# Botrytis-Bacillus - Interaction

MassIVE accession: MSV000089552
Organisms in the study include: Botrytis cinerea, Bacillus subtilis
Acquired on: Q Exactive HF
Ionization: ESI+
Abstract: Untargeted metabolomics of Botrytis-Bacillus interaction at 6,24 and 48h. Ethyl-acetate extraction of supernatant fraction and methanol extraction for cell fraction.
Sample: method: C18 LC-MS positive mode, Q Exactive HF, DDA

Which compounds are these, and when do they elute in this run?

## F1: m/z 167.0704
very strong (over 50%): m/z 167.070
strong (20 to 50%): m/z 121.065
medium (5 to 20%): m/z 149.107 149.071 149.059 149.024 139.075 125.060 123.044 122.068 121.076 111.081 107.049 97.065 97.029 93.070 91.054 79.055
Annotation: Precursor ion composition C9H11O3+; no structure assigned. It comes off at 0.9 min.
Annotated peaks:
79.055 = C6H7+ loss of C3H4O3
91.054 = C7H7+ loss of C2H4O3
93.070 = C7H9+ loss of C2H2O3
97.029 = C5H5O2+ loss of C4H6O
97.065 = C6H9O+ loss of C3H2O2
107.049 = C7H7O+ loss of C2H4O2
111.081 = C7H11O+ loss of C2O2
121.065 = C8H9O+ loss of CH2O2
123.044 = C7H7O2+ loss of C2H4O
125.060 = C7H9O2+ loss of C2H2O
139.075 = C8H11O2+ loss of CO
149.059 = C9H9O2+ loss of H2O
167.070 = precursor

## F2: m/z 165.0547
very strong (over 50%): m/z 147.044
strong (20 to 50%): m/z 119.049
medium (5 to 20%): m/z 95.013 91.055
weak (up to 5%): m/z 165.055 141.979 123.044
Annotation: The ion is C9H9O3+. Likely class: Cinnamic acids and derivatives. Estimated probability 1.00. It comes off at 2.0 min.
Annotated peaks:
91.055 = C7H7+ loss of C2H2O3
95.013 = C5H3O2+ loss of C4H6O
119.049 = C8H7O+ loss of CH2O2
147.044 = C9H7O2+ loss of H2O
165.055 = precursor

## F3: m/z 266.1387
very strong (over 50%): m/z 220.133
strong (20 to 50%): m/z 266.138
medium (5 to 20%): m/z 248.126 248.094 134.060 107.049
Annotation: The ion is C14H20NO4+. Estimated probability 0.99. It comes off at 0.8 min.
Annotated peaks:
107.049 = C7H7O+
134.060 = C8H8NO+
220.133 = C13H18NO2+ loss of CH2O2
266.138 = precursor

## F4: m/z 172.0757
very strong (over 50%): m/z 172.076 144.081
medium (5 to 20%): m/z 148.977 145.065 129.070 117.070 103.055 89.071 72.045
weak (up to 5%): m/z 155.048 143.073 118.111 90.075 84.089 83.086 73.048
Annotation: The ion is C11H10NO+. Estimated probability 1.00. It comes off at 2.2 min.
Annotated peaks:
72.045 = C3H6NO+
103.055 = C8H7+ loss of C3H3NO
117.070 = C9H9+ loss of C2HNO
129.070 = C10H9+ loss of HNCO
144.081 = C10H10N+ loss of CO
145.065 = C10H9O+ loss of HCN
172.076 = precursor

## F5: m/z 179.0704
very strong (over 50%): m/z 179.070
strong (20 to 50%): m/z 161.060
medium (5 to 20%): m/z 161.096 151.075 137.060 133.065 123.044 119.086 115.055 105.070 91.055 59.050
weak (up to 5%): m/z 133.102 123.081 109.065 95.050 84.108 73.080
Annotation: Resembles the [M+H-H2O]+ spectrum of 3,4-dihydroxyphenylglycol (OCC(O)c1ccc(O)c(O)c1, m/z 153.0546); the precursor differs by +C2H2. Ion formula C10H11O3+. The link is tentative. It comes off at 2.0 min.
Annotated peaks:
95.050 = C6H7O+ loss of C4H4O2
105.070 = C8H9+ loss of C2H2O3
109.065 = C7H9O+ loss of C3H2O2
123.044 = C7H7O2+ loss of C3H4O
123.081 = C8H11O+ loss of C2O2
133.065 = C9H9O+ loss of CH2O2
137.060 = C8H9O2+ loss of C2H2O
151.075 = C9H11O2+ loss of CO
161.060 = C10H9O2+ loss of H2O
179.070 = precursor

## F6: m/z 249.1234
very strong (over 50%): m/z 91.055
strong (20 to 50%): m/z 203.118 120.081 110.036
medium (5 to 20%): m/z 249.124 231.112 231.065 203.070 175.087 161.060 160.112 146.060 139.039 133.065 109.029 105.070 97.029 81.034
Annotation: C13H17N2O3+; most likely C13H16N2O3 as [M+H]+. No structure assigned. Estimated probability 0.85. It comes off at 0.9 min.
Annotated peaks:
81.034 = C5H5O+
91.055 = C7H7+
97.029 = C5H5O2+
105.070 = C8H9+
109.029 = C6H5O2+
110.036 = C6H6O2+•
120.081 = C8H10N+
133.065 = C9H9O+
139.039 = C7H7O3+
146.060 = C9H8NO+
160.112 = C11H14N+ loss of C2H3NO3
161.060 = C10H9O2+ loss of C3H8N2O
175.087 = C10H11N2O+ loss of C3H6O2
203.070 = C12H11O3+ loss of CH6N2
203.118 = C12H15N2O+ loss of CH2O2
231.112 = C13H15N2O2+ loss of H2O
249.124 = precursor
Candidates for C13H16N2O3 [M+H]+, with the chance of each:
3-benzyl-6-(2-hydroxyethyl)piperazine-2,5-dione, O=C1NC(Cc2ccccc2)C(=O)NC1CCO: 0.24
6-benzyl-3-(hydroxymethyl)-3-methylpiperazine-2,5-dione, CC1(CO)NC(=O)C(Cc2ccccc2)NC1=O: 0.04
other: 0.72

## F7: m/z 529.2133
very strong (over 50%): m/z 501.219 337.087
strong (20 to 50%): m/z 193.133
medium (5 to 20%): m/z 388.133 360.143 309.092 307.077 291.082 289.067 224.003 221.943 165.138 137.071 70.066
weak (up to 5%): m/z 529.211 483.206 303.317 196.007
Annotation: Best formula C24H26F2N8O4 as [M+H]+; not identified further. It comes off at 1.8 min.
Annotated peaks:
70.066 = C4H8N+
137.071 = C7H9N2O+
165.138 = C10H17N2+
337.087 = C13H11F2N6O3+
360.143 = C15H18N7O4+
388.133 = C17H16F2N7O2+
483.206 = C23H25F2N8O2+ loss of CH2O2
501.219 = C23H27F2N8O3+ loss of CO
529.211 = precursor

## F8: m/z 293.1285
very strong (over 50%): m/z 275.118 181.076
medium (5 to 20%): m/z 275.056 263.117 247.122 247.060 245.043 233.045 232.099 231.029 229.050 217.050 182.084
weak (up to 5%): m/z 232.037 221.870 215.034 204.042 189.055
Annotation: The ion is C18H17N2O2+. Estimated probability 1.00. It comes off at 2.4 min.
Annotated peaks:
181.076 = C12H9N2+
182.084 = C12H10N2+•
275.118 = C18H15N2O+ loss of H2O

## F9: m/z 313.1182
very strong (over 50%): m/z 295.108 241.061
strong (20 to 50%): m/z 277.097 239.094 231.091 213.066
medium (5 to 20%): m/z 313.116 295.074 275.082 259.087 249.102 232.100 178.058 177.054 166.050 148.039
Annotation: C17H17N2O4+; most likely C17H16N2O4 as [M+H]+. No structure assigned. Estimated probability 0.89. It comes off at 2.4 min.
Annotated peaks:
148.039 = C8H6NO2+
166.050 = C8H8NO3+
213.066 = C12H9N2O2+
232.100 = C16H12N2+•
239.094 = C15H13NO2+•
241.061 = C13H9N2O3+ loss of C4H8O
249.102 = C16H13N2O+ loss of CH2O2 + H2O
259.087 = C17H11N2O+ loss of 3 H2O
277.097 = C17H13N2O2+ loss of 2 H2O
295.108 = C17H15N2O3+ loss of H2O
313.116 = precursor

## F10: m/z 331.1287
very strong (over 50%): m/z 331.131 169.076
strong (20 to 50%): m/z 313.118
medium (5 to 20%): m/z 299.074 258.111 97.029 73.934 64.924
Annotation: C17H19N2O5+ fits the precursor and fragments; [M+H]+ of C17H18N2O5. Structure not assigned. It comes off at 0.8 min.
Annotated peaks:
97.029 = C5H5O2+
169.076 = C11H9N2+
313.118 = C17H17N2O4+ loss of H2O
331.131 = precursor

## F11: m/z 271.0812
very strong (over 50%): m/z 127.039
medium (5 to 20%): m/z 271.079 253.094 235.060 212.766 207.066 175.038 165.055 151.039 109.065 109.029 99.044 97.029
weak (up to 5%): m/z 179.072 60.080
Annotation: The ion is C12H15O7+. Estimated probability 1.00. It comes off at 0.5 min.
Annotated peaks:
97.029 = C5H5O2+
99.044 = C5H7O2+
109.029 = C6H5O2+
109.065 = C7H9O+
127.039 = C6H7O3+
151.039 = C8H7O3+
165.055 = C9H9O3+
179.072 = C10H11O3+ loss of C2H4O4
207.066 = C11H11O4+ loss of CH2O2 + H2O
235.060 = C12H11O5+ loss of 2 H2O
271.079 = precursor
